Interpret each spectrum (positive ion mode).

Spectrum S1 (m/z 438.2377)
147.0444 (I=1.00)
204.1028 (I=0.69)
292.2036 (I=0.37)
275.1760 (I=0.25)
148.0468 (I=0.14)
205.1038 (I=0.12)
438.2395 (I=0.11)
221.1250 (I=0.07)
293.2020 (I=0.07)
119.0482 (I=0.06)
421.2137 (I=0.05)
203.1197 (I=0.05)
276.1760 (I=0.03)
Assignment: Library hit: Dicoumaroyl Spermidine; C25H31N3O4; [M+H]+; O=C(C=Cc1ccc(O)cc1)NCCCCNCCCNC(=O)C=Cc1ccc(O)cc1. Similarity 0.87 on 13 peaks. It comes off at 3.8 min.
Peak assignments: m/z 147.0444 C9H7O2+ coumaroyl acylium; m/z 204.1028 C12H14NO2+ (*CCCNC(=O)C=Cc1ccc(O)cc1); m/z 275.1760 C16H23N2O2+; m/z 276.1760 C20H22N+; m/z 293.2020 C20H25N2+; m/z 438.2395 C25H32N3O4+ (precursor)

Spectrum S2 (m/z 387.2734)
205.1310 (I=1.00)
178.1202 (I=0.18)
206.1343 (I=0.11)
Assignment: Composition C20H36N4NaO2+; not identified further. It comes off at 4.1 min.
Peak assignments: m/z 178.1202 C9H17NNaO+; m/z 205.1310 C10H18N2NaO+

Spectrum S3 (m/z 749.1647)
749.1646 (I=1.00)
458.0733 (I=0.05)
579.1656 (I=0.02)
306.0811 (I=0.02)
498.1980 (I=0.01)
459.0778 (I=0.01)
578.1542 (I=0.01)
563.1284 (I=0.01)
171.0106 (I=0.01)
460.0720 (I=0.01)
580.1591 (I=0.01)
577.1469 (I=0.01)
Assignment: Composition C37H37N2O9S3+; not identified further. It comes off at 4.4 min.
Peak assignments: m/z 171.0106 C7H7O3S+; m/z 458.0733 C22H20NO6S2+; m/z 498.1980 C30H30N2O3S+•; m/z 749.1646 C37H37N2O9S3+ (precursor)

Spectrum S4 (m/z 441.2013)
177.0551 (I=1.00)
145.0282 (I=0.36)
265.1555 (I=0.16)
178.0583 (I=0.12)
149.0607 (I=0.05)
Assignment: [M+H]+, C24H28N2O6, COc1cc(C=CC(=O)NCCCCNC(=O)C=Cc2ccc(O)c(OC)c2)ccc1O, Diferuloyl putrescine [level 2]. It comes off at 4.4 min.
Peak assignments: m/z 145.0282 C9H5O2+; m/z 149.0607 C9H9O2+ (*C=Cc1ccc(O)c(OC)c1); m/z 177.0551 C10H9O3+ feruloyl acylium; m/z 265.1555 C14H21N2O3+ (*NCCCCNC(=O)C=Cc1ccc(O)c(OC)c1)

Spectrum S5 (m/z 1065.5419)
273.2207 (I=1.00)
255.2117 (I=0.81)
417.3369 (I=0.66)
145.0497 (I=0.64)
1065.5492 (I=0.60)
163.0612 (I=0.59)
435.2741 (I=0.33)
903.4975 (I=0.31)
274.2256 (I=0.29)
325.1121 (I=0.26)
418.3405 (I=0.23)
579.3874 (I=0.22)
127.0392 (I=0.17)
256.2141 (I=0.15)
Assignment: Composition C51H85O23+; not identified further. Likely class: Steroids and steroid derivatives. It comes off at 4.5 min.
Peak assignments: m/z 127.0392 C6H7O3+; m/z 145.0497 C6H9O4+; m/z 163.0612 C6H11O5+; m/z 255.2117 C19H27+; m/z 273.2207 C19H29O+; m/z 325.1121 C12H21O10+; m/z 417.3369 C27H45O3+; m/z 435.2741 C25H39O6+; m/z 903.4975 C45H75O18+; m/z 1065.5492 C51H85O23+ (precursor)

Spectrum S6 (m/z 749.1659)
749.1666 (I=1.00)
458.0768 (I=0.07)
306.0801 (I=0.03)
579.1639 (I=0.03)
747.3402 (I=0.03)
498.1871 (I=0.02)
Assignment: Composition C37H37N2O9S3+; not identified further. Likely class: Benzene and substituted derivatives. It comes off at 5.0 min.
Peak assignments: m/z 306.0801 C15H16NO4S+; m/z 458.0768 C19H24NO6S3+; m/z 749.1666 C37H37N2O9S3+ (precursor)

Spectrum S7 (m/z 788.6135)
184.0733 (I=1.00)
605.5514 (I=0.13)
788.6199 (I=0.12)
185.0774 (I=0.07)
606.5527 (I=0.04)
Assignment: phosphatidylcholine; PC 36:1; C44H86NO8P; [M+H]+. It comes off at 7.4 min.
Peak assignments: m/z 184.0733 C5H15NO4P+; m/z 605.5514 C39H73O4+; m/z 788.6199 C44H87NO8P+ (precursor)

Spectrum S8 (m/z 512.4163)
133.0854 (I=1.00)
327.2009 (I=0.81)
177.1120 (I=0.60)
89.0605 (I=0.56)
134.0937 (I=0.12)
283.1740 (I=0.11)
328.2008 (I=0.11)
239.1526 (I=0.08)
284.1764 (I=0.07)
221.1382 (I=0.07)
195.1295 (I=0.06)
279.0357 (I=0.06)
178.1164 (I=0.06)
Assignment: C26H58NO8+; most likely C26H54O8 as [M+NH4]+. No structure assigned. It comes off at 7.7 min.
Possible structures for C26H54O8 [M+NH4]+ (probability): Dodecylheptaglycol, CCCCCCCCCCCCOCCOCCOCCOCCOCCOCCOCCO (0.38); CCCCCCCCCCC(C)OCCOCCOCCOCCOCCOCCOCCO (in silico) (0.04); CCCCCCCC(CCCC)OCCOCCOCCOCCOCCOCCOCCO (0.04); something else (0.54)
Peak assignments: m/z 89.0605 C4H9O2+; m/z 133.0854 C6H13O3+; m/z 177.1120 C8H17O4+; m/z 221.1382 C10H21O5+; m/z 283.1740 C12H27O7+; m/z 327.2009 C14H31O8+

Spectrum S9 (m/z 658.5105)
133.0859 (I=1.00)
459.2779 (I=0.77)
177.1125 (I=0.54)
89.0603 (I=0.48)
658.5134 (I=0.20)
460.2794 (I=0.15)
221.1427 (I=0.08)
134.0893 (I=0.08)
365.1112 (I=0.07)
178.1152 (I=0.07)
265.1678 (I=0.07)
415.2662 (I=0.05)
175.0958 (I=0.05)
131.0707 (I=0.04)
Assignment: C33H72NO11+; most likely C33H68O11 as [M+NH4]+. No structure assigned. Likely class: Organooxygen compounds. It comes off at 8.1 min.
Possible structures for C33H68O11 [M+NH4]+ (probability): CCCCCCCCCCCC(C)OCCOCCOCCOCCOCCOCCOCCOCCOCCOCCO (0.13); C13-Alcohol-10-ethoxylate, CCCCCCCCCCCCCOCCOCCOCCOCCOCCOCCOCCOCCOCCOCCO (0.11); something else (0.76)
Peak assignments: m/z 89.0603 C4H9O2+; m/z 131.0707 C6H11O3+; m/z 133.0859 C6H13O3+; m/z 175.0958 C8H15O4+; m/z 177.1125 C8H17O4+; m/z 658.5134 C33H72NO11+ (precursor)

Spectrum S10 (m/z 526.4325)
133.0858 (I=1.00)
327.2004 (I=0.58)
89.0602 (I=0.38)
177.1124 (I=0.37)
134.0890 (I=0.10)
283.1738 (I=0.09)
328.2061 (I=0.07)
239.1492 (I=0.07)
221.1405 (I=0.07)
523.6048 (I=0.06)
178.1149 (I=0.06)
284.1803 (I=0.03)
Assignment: C27H60NO8+; most likely C27H56O8 as [M+NH4]+. No structure assigned. It comes off at 8.1 min.
Possible structures for C27H56O8 [M+NH4]+ (probability): CCCCCCCCCCCCCOCCOCCOCCOCCOCCOCCOCCO (0.19); CCCCCCCCCCCC(C)OCCOCCOCCOCCOCCOCCOCCO (in silico) (0.10); something else (0.71)
Peak assignments: m/z 239.1492 C10H23O6+; m/z 327.2004 C14H31O8+

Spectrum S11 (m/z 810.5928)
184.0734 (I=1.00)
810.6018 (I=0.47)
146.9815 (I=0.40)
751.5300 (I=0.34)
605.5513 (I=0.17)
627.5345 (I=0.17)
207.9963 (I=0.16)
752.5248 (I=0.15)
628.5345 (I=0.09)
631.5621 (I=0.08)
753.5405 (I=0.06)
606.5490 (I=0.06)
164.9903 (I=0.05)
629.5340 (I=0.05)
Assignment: Composition C44H86NNaO8P+; not identified further. It comes off at 9.2 min.
Peak assignments: m/z 146.9815 C2H5NaO4P+; m/z 631.5621 C39H76NaO4+; m/z 753.5405 C41H79NaO8P+ (C3H7N lost); m/z 810.6018 C44H86NNaO8P+ (precursor)

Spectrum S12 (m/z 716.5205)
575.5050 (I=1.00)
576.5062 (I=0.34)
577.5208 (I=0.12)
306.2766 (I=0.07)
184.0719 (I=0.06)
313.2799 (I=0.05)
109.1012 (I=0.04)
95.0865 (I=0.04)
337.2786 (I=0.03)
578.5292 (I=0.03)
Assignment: Composition C39H75NO8P+; not identified further. It comes off at 9.4 min.
Peak assignments: m/z 109.1012 C8H13+; m/z 575.5050 C37H67O4+; m/z 577.5208 C37H69O4+

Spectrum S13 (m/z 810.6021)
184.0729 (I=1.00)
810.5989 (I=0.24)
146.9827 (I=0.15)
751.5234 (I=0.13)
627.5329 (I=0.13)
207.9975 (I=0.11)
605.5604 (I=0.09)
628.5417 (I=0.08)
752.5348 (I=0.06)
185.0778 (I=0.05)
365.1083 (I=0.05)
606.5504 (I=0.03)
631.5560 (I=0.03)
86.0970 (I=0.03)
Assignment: Composition C44H86NNaO8P+; not identified further. It comes off at 9.9 min.
Peak assignments: m/z 146.9827 C2H5NaO4P+; m/z 207.9975 C3H8NNaO6P+; m/z 751.5234 C41H77NaO8P+ (C3H9N lost); m/z 810.5989 C44H86NNaO8P+ (precursor)

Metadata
Source given for the study: food metagenome
Acquired on: maXis
Extract: ethanol-water
Material: food
Method: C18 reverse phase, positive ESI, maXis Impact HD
Title: GFOP - Food - Plate1-26;28
Accession: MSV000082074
